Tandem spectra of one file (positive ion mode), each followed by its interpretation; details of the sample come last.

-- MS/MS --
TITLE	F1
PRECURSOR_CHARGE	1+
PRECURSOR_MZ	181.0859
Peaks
(181.086,100) (precursor)
(135.080,74) (C9H11O+)
(93.070,61) (C7H9+)
(121.065,50) (C8H9O+)
(139.075,50) (C8H11O2+)
(163.075,44) (C10H11O2+)
(91.054,42) (C7H7+)
(79.054,40) (C6H7+)
(107.085,38) (C8H11+)
(153.091,32) (C9H13O2+)
(121.101,28)
(111.044,28) (C6H7O2+)
(55.018,27) (C3H3O+)
(125.096,23) (C8H13O+)
Annotation: Composition C10H13O3+; not identified further. RT = 312 s

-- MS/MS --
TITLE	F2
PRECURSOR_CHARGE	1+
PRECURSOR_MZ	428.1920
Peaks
(393.154,100) (C20H25O8+)
(411.165,68) (C20H27O9+)
(375.144,49) (C20H23O7+)
(393.118,48)
(347.149,47) (C19H23O6+)
(365.159,38) (C19H25O7+)
(333.133,38) (C18H21O6+)
(361.128,34) (C19H21O7+)
(428.189,34) (precursor)
(411.128,33)
(379.139,33) (C19H23O8+)
(365.123,30) (C18H21O8+)
(315.122,28) (C18H19O5+)
(333.097,28) (C17H17O7+)
Annotation: Composition C20H30NO9+; not identified further. RT = 313 s

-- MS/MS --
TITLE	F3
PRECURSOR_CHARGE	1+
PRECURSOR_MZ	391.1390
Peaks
(391.139,100) (precursor)
(345.133,36) (C19H21O6+)
(373.129,35) (C20H21O7+)
(313.107,30) (C18H17O5+)
(285.112,29) (C17H17O4+)
(331.118,28) (C18H19O6+)
(373.165,28)
(243.101,26) (C15H15O3+)
(299.128,26) (C18H19O4+)
(257.117,26) (C16H17O3+)
(271.133,24) (C17H19O3+)
(225.091,21) (C15H13O2+)
(271.096,21) (C16H15O4+)
(359.113,21)
Annotation: Composition C20H23O8+; not identified further. RT = 314 s

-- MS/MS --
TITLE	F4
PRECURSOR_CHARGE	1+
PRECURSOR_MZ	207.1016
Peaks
(149.096,100) (C10H13O+)
(145.101,41) (C11H13+)
(163.112,41) (C11H15O+)
(191.106,39)
(93.070,30) (C7H9+)
(109.065,25) (C7H9O+)
(107.085,24) (C8H11+)
(121.101,24) (C9H13+)
(131.085,22) (C10H11+)
(121.065,20) (C8H9O+)
(79.054,19) (C6H7+)
(105.070,17) (C8H9+)
(91.054,16) (C7H7+)
(119.085,14) (C9H11+)
Annotation: Composition C12H15O3+; not identified further. RT = 315 s

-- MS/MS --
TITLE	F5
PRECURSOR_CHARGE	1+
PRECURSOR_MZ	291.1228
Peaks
(291.122,100) (precursor)
(231.101,88) (C14H15O3+)
(245.117,54) (C15H17O3+)
(217.086,53) (C13H13O3+)
(203.107,53) (C13H15O2+)
(185.096,52) (C13H13O+)
(157.101,46) (C12H13+)
(213.091,44) (C14H13O2+)
(171.080,41) (C12H11O+)
(143.085,38) (C11H11+)
(217.122,38) (C14H17O2+)
(231.065,38) (C13H11O4+)
(189.091,38) (C12H13O2+)
(203.070,36) (C12H11O3+)
Annotation: Composition C16H19O5+; not identified further. RT = 315 s

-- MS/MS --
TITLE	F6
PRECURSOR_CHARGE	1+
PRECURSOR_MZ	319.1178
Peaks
(319.118,100) (precursor)
(213.091,60) (C14H13O2+)
(259.096,58) (C15H15O4+)
(273.112,54) (C16H17O4+)
(185.096,48) (C13H13O+)
(199.112,47) (C14H15O+)
(231.101,47) (C14H15O3+)
(259.133,46)
(227.106,41) (C15H15O2+)
(273.148,41)
(241.122,37) (C16H17O2+)
(245.117,37) (C15H17O3+)
(301.143,37)
(217.086,36) (C13H13O3+)
Annotation: Composition C17H19O6+; not identified further. RT = 318 s

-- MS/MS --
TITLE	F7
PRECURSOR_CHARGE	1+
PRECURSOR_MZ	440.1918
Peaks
(405.154,100) (C21H25O8+)
(423.165,90) (C21H27O9+)
(440.191,80) (precursor)
(387.144,46) (C21H23O7+)
(377.160,43) (C20H25O7+)
(405.119,41)
(345.134,38) (C19H21O6+)
(359.149,37) (C20H23O6+)
(391.139,37) (C20H23O8+)
(408.166,36) (C20H26NO8+)
(405.190,34)
(423.129,32)
(408.130,30)
(422.183,30)
Annotation: Ion formula probably C21H30NO9+. Another ion of the same compound would help confirm this. RT = 318 s

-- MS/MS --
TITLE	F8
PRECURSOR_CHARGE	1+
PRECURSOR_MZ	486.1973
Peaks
(451.160,100) (C22H27O10+)
(433.149,64) (C22H25O9+)
(419.134,64) (C21H23O9+)
(451.196,62)
(437.144,54) (C21H25O10+)
(469.170,54) (C22H29O11+)
(405.154,50) (C21H25O8+)
(423.165,47) (C21H27O9+)
(373.128,46) (C20H21O7+)
(391.138,44) (C20H23O8+)
(433.186,40)
(451.123,37)
(345.133,34) (C19H21O6+)
(401.124,33) (C21H21O8+)
Annotation: C22H32NO11+; most likely C22H28O11 as [M+NH4]+. No structure assigned. RT = 318 s

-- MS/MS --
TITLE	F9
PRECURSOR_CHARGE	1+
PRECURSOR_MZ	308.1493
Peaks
(258.112,100) (C15H16NO3+)
(308.149,88) (precursor)
(150.091,57) (C9H12NO+)
(276.123,43) (C15H18NO4+)
(230.117,20) (C14H16NO2+)
(202.122,13) (C13H16NO+)
(138.091,9) (C8H12NO+)
(153.054,8) (C8H9O3+)
(262.144,8) (C15H20NO3+)
(276.106,7)
(248.128,7) (C14H18NO3+)
(139.039,5) (C7H7O3+)
(290.139,5) (C16H20NO4+)
(188.107,5) (C12H14NO+)
Annotation: C16H22NO5+; most likely C16H21NO5 as [M+H]+. No structure assigned. RT = 319 s

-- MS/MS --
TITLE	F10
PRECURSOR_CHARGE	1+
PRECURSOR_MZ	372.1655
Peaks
(337.128,100) (C17H21O7+)
(355.139,86) (C17H23O8+)
(309.133,52) (C16H21O6+)
(277.107,49) (C15H17O5+)
(323.112,43) (C16H19O7+)
(337.164,41)
(291.123,38) (C16H19O5+)
(295.117,38) (C15H19O6+)
(305.102,36) (C16H17O6+)
(249.112,30) (C14H17O4+)
(319.117,28) (C17H19O6+)
(299.902,28)
(259.096,26) (C15H15O4+)
(231.101,26) (C14H15O3+)
Annotation: Composition C17H26NO8+; not identified further. RT = 319 s

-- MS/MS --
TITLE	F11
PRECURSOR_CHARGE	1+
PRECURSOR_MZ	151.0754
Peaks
(123.080,100) (C8H11O+)
(95.085,55) (C7H11+)
(67.054,36) (C5H7+)
(151.075,29) (precursor)
(141.091,24)
(81.070,14) (C6H9+)
(105.070,12) (C8H9+)
(93.070,11) (C7H9+)
(95.049,9) (C6H7O+)
(55.054,9) (C4H7+)
(79.054,8) (C6H7+)
(91.054,8) (C7H7+)
(109.065,6) (C7H9O+)
(133.065,3)
Annotation: C9H11O2+; most likely C9H10O2 as [M+H]+. No structure assigned. RT = 320 s.
Possible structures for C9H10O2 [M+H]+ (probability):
2-Ethyl-4-(2-furanyl)-2-propenal, CCC(C=O)=Cc1ccco1 (12%)
2-methyl-3-(3-methylfuran-2-yl)prop-2-enal, CC(C=O)=Cc1occc1C (6%)
other (82%)

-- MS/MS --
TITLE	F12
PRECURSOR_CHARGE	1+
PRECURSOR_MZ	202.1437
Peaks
(97.101,100) (C7H13+)
(55.054,93) (C4H7+)
(125.096,90) (C8H13O+)
(171.121,89)
(126.099,65)
(98.104,55)
(83.085,51) (C6H11+)
(108.089,38)
(107.085,36) (C8H11+)
(136.084,27)
(157.101,26)
(143.085,25)
(84.089,24)
(154.094,23)
Annotation: Composition C10H20NO3+; not identified further. RT = 320 s

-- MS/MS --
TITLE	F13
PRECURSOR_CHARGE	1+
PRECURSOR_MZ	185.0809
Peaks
(125.060,100) (C7H9O2+)
(97.065,81) (C6H9O+)
(111.044,31) (C6H7O2+)
(153.054,27) (C8H9O3+)
(55.018,13) (C3H3O+)
(143.070,12)
(79.054,8) (C6H7+)
(83.049,6) (C5H7O+)
(55.054,4)
(142.077,3)
(157.101,3)
Annotation: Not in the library, but it fragments like 2,6-Dimethoxy-4-methylphenol (COc1cc(C)cc(OC)c1O) offset by +15.9949 = +O. Likely C9H12O4, observed as [M+H]+. Treat the relationship as a lead only. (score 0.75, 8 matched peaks). RT = 321 s

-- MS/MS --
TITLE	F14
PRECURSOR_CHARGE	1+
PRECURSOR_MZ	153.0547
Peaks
(125.060,100) (C7H9O2+)
(97.065,27) (C6H9O+)
(79.054,25) (C6H7+)
(55.018,17) (C3H3O+)
(153.055,13) (precursor)
(143.070,9)
(83.049,9) (C5H7O+)
(107.085,7)
(111.044,5) (C6H7O2+)
(107.049,4)
(81.070,4)
(95.049,4)
(125.096,3)
(55.054,3)
Annotation: Composition C8H9O3+; not identified further. RT = 321 s

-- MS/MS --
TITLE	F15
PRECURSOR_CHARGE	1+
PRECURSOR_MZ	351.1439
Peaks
(351.144,100) (precursor)
(273.112,57) (C16H17O4+)
(231.101,50) (C14H15O3+)
(245.117,50) (C15H17O3+)
(333.133,49) (C18H21O6+)
(291.122,46) (C16H19O5+)
(319.083,41)
(305.138,39) (C17H21O5+)
(259.096,35) (C15H15O4+)
(213.091,34) (C14H13O2+)
(287.127,33) (C17H19O4+)
(217.086,32) (C13H13O3+)
(203.106,32) (C13H15O2+)
(259.132,31) (C16H19O3+)
Annotation: Composition C18H23O7+; not identified further. RT = 321 s

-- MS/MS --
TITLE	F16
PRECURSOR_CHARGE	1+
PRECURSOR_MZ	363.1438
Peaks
(363.144,100) (precursor)
(303.123,46) (C17H19O5+)
(345.133,43) (C19H21O6+)
(285.112,40) (C17H17O4+)
(257.117,38) (C16H17O3+)
(317.138,38) (C18H21O5+)
(243.101,32) (C15H15O3+)
(299.128,28) (C18H19O4+)
(345.170,26)
(215.106,25) (C14H15O2+)
(239.106,25) (C16H15O2+)
(271.133,24) (C17H19O3+)
(331.118,24) (C18H19O6+)
(229.122,23) (C15H17O2+)
Annotation: Composition C19H23O7+; not identified further. RT = 322 s

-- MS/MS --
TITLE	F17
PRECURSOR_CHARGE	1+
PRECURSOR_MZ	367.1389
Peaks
(289.107,100) (C16H17O5+)
(367.138,98) (precursor)
(261.112,81) (C15H17O4+)
(243.102,77) (C15H15O3+)
(247.096,76) (C14H15O4+)
(201.091,72) (C13H13O2+)
(229.086,70) (C14H13O3+)
(307.117,68) (C16H19O6+)
(349.128,67) (C18H21O7+)
(215.107,66) (C14H15O2+)
(271.097,60) (C16H15O4+)
(173.096,57) (C12H13O+)
(275.128,56) (C16H19O4+)
(289.143,55) (C17H21O4+)
Annotation: Composition C18H23O8+; not identified further. RT = 322 s

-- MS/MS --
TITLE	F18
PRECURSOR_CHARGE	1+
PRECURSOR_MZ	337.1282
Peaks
(337.127,100) (precursor)
(231.101,61) (C14H15O3+)
(217.086,57) (C13H13O3+)
(277.107,56) (C15H17O5+)
(259.096,55) (C15H15O4+)
(291.122,48) (C16H19O5+)
(189.091,41) (C12H13O2+)
(213.091,39) (C14H13O2+)
(319.154,36)
(305.102,36) (C16H17O6+)
(319.117,36) (C17H19O6+)
(245.081,33) (C14H13O4+)
(203.107,33) (C13H15O2+)
(185.096,32) (C13H13O+)
Annotation: Composition C17H21O7+; not identified further. RT = 323 s

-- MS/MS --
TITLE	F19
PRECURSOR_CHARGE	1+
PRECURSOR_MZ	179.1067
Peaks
(133.101,100) (C10H13+)
(105.070,67) (C8H9+)
(179.106,60) (precursor)
(91.054,44) (C7H7+)
(151.112,40) (C10H15O+)
(119.085,26) (C9H11+)
(161.096,23) (C11H13O+)
(137.096,16) (C9H13O+)
(79.054,15) (C6H7+)
(81.070,15) (C6H9+)
(93.070,14) (C7H9+)
(109.065,13) (C7H9O+)
(107.085,12) (C8H11+)
(123.080,12) (C8H11O+)
Annotation: C11H15O2+; most likely C11H14O2 as [M+H]+. No structure assigned. RT = 323 s.
Possible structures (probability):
Loliolide, CC1(C)CC(O)CC2(C)OC(=O)C=C12 as [M+H-H2O]+ (19%)
4a,7-dimethyl-6,8a-dihydro-5H-chromen-2-one, CC1=CC2OC(=O)C=CC2(C)CC1 as [M+H]+ (4%)
other (77%)

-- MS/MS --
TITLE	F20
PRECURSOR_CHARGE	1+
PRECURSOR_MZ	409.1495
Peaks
(409.149,100) (precursor)
(331.118,40) (C18H19O6+)
(285.112,35) (C17H17O4+)
(271.096,32) (C16H15O4+)
(377.123,31) (C19H21O8+)
(303.123,30) (C17H19O5+)
(391.140,30)
(313.107,28) (C18H17O5+)
(243.102,28) (C15H15O3+)
(349.128,26) (C18H21O7+)
(289.107,26) (C16H17O5+)
(359.113,26) (C19H19O7+)
(331.154,24) (C19H23O5+)
(229.086,24) (C14H13O3+)
Annotation: Composition C20H25O9+; not identified further. RT = 324 s

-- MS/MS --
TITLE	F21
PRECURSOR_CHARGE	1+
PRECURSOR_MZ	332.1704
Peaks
(169.086,100) (C9H13O3+)
(109.065,37) (C7H9O+)
(227.128,36) (C12H19O4+)
(209.117,35) (C12H17O3+)
(237.112,35) (C13H17O4+)
(191.107,35) (C12H15O2+)
(255.123,32) (C13H19O5+)
(167.107,32) (C10H15O2+)
(111.044,30) (C6H7O2+)
(297.134,27) (C15H21O6+)
(101.059,24) (C5H9O2+)
(269.138,24) (C14H21O5+)
(173.096,23) (C12H13O+)
(219.102,22) (C13H15O3+)
Annotation: C15H26NO7+; most likely C15H22O7 as [M+NH4]+. No structure assigned. RT = 324 s

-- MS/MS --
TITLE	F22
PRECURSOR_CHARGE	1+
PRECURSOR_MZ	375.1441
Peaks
(375.145,100) (precursor)
(329.138,39) (C19H21O5+)
(269.117,35) (C17H17O3+)
(315.122,31) (C18H19O5+)
(297.112,27) (C18H17O4+)
(255.101,26) (C16H15O3+)
(343.119,24)
(287.128,23) (C17H19O4+)
(311.128,23) (C19H19O4+)
(241.122,22) (C16H17O2+)
(283.133,22) (C18H19O3+)
(357.134,21)
(357.170,20)
(315.159,20)
Annotation: Composition C20H23O7+; not identified further. RT = 326 s

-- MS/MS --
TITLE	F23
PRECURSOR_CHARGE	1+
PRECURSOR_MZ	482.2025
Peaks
(447.165,100) (C23H27O9+)
(482.202,85) (precursor)
(465.176,59) (C23H29O10+)
(401.159,54) (C22H25O7+)
(447.201,52)
(429.154,45) (C23H25O8+)
(447.128,41)
(465.139,40)
(450.176,37) (C22H28NO9+)
(419.170,36) (C22H27O8+)
(415.138,33) (C22H23O8+)
(450.141,30)
(433.150,27)
(464.157,25)
Annotation: Composition C23H32NO10+; not identified further. RT = 327 s

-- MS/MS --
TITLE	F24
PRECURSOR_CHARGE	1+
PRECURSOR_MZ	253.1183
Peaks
(253.118,100) (precursor)
(161.071,49) (C9H9N2O+)
(221.092,20) (C11H13N2O3+)
(193.097,18) (C10H13N2O2+)
(194.105,17) (C10H14N2O2+•)
(133.076,8) (C8H9N2+)
(189.066,7) (C10H9N2O2+)
(147.055,5) (C8H7N2O+)
(134.084,4)
(121.076,2) (C7H9N2+)
(145.076,2) (C9H9N2+)
(162.079,2)
Annotation: Composition C12H17N2O4+; not identified further. RT = 328 s

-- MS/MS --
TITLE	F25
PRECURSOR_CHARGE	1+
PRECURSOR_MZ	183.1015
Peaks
(123.080,100) (C8H11O+)
(183.101,14) (precursor)
(105.070,13) (C8H9+)
(95.085,13) (C7H11+)
(109.065,11) (C7H9O+)
(151.075,8) (C9H11O2+)
(81.070,7) (C6H9+)
(67.054,4) (C5H7+)
(133.065,4) (C9H9O+)
(91.054,4)
(165.091,3)
Annotation: Composition C10H15O3+; not identified further. RT = 328 s

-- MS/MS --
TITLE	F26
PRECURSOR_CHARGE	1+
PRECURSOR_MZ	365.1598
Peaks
(365.160,100) (precursor)
(347.149,62) (C19H23O6+)
(287.128,58) (C17H19O4+)
(259.096,52) (C15H15O4+)
(319.154,48) (C18H23O5+)
(273.112,47) (C16H17O4+)
(245.117,47) (C15H17O3+)
(259.133,46) (C16H19O3+)
(287.091,44) (C16H15O5+)
(305.138,43) (C17H21O5+)
(301.143,43) (C18H21O4+)
(213.091,41) (C14H13O2+)
(305.102,38) (C16H17O6+)
(227.106,38) (C15H15O2+)
Annotation: Composition C19H25O7+; not identified further. RT = 329 s

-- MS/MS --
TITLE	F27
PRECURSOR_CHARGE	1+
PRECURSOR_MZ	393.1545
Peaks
(393.155,100) (precursor)
(315.123,40) (C18H19O5+)
(269.117,36) (C17H17O3+)
(287.128,35) (C17H19O4+)
(375.144,35) (C20H23O7+)
(347.149,33) (C19H23O6+)
(333.134,30) (C18H21O6+)
(329.138,26) (C19H21O5+)
(301.144,26) (C18H21O4+)
(297.112,25) (C18H17O4+)
(255.101,25) (C16H15O3+)
(273.112,24) (C16H17O4+)
(301.107,23) (C17H17O5+)
(361.130,22)
Annotation: Composition C20H25O8+; not identified further. RT = 330 s

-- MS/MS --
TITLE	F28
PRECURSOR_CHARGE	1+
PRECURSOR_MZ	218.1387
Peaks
(123.080,100) (C8H11O+)
(183.102,88) (C10H15O3+)
(151.075,54) (C9H11O2+)
(155.107,27) (C9H15O2+)
(95.085,26) (C7H11+)
(169.086,16) (C9H13O3+)
(141.091,15) (C8H13O2+)
(201.112,14) (C10H17O4+)
(81.070,13) (C6H9+)
(105.070,10) (C8H9+)
(109.065,8) (C7H9O+)
(165.091,5) (C10H13O2+)
(133.065,4) (C9H9O+)
(158.105,4)
Annotation: Composition C10H20NO4+; not identified further. RT = 330 s

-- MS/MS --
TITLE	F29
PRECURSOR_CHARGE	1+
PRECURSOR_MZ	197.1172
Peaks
(121.065,100) (C8H9O+)
(137.096,75) (C9H13O+)
(123.080,58) (C8H11O+)
(165.091,49) (C10H13O2+)
(119.085,24) (C9H11+)
(95.085,24) (C7H11+)
(95.049,17) (C6H7O+)
(93.070,16) (C7H9+)
(79.054,16) (C6H7+)
(109.065,15) (C7H9O+)
(91.054,14) (C7H7+)
(81.070,13) (C6H9+)
(169.101,13)
(137.060,13) (C8H9O2+)
Annotation: Composition C11H17O3+; not identified further. RT = 332 s

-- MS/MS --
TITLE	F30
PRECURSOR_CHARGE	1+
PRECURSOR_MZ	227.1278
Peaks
(191.107,100) (C12H15O2+)
(173.096,57) (C12H13O+)
(155.086,43) (C12H11+)
(145.101,25) (C11H13+)
(107.049,22) (C7H7O+)
(199.112,16)
(121.101,15) (C9H13+)
(209.117,15) (C12H17O3+)
(163.112,15) (C11H15O+)
(131.085,14) (C10H11+)
(227.128,14) (precursor)
(79.054,13) (C6H7+)
(167.070,12) (C9H11O3+)
(95.049,11) (C6H7O+)
Annotation: C12H19O4+; most likely C12H18O4 as [M+H]+. No structure assigned. RT = 333 s

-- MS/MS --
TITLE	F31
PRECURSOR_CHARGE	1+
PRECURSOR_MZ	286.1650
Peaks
(104.070,100) (C4H10NO2+)
(165.091,96) (C10H13O2+)
(137.096,58) (C9H13O+)
(139.075,22) (C8H11O2+)
(286.165,19) (precursor)
(109.101,13) (C8H13+)
(268.155,12) (C14H22NO4+)
(95.085,12) (C7H11+)
(254.139,11) (C13H20NO4+)
(240.160,9) (C13H22NO3+)
(155.107,7) (C9H15O2+)
(69.033,6) (C4H5O+)
(226.144,5) (C12H20NO3+)
(251.128,5) (C14H19O4+)
Annotation: Composition C14H24NO5+; not identified further. RT = 335 s

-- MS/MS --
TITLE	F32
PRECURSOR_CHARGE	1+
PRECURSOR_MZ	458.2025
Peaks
(423.165,100) (C21H27O9+)
(391.139,64) (C20H23O8+)
(423.129,52)
(405.155,48) (C21H25O8+)
(409.149,45) (C20H25O9+)
(441.175,44) (C21H29O10+)
(363.144,43) (C19H23O7+)
(345.133,42) (C19H21O6+)
(377.159,40) (C20H25O7+)
(409.113,33)
(441.139,32)
(395.170,31) (C20H27O8+)
(395.134,30) (C19H23O9+)
(317.138,30) (C18H21O5+)
Annotation: C21H32NO10+; most likely C21H28O10 as [M+NH4]+. No structure assigned. RT = 335 s

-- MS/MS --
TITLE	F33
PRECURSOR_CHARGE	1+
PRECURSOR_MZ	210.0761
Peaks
(154.050,100) (C7H8NO3+)
(196.060,20) (C9H10NO4+)
(210.076,20) (precursor)
(106.065,7) (C7H8N+)
Annotation: Composition C10H12NO4+; not identified further. RT = 337 s

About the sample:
Instrument: Orbitrap Fusion Lumos
Material: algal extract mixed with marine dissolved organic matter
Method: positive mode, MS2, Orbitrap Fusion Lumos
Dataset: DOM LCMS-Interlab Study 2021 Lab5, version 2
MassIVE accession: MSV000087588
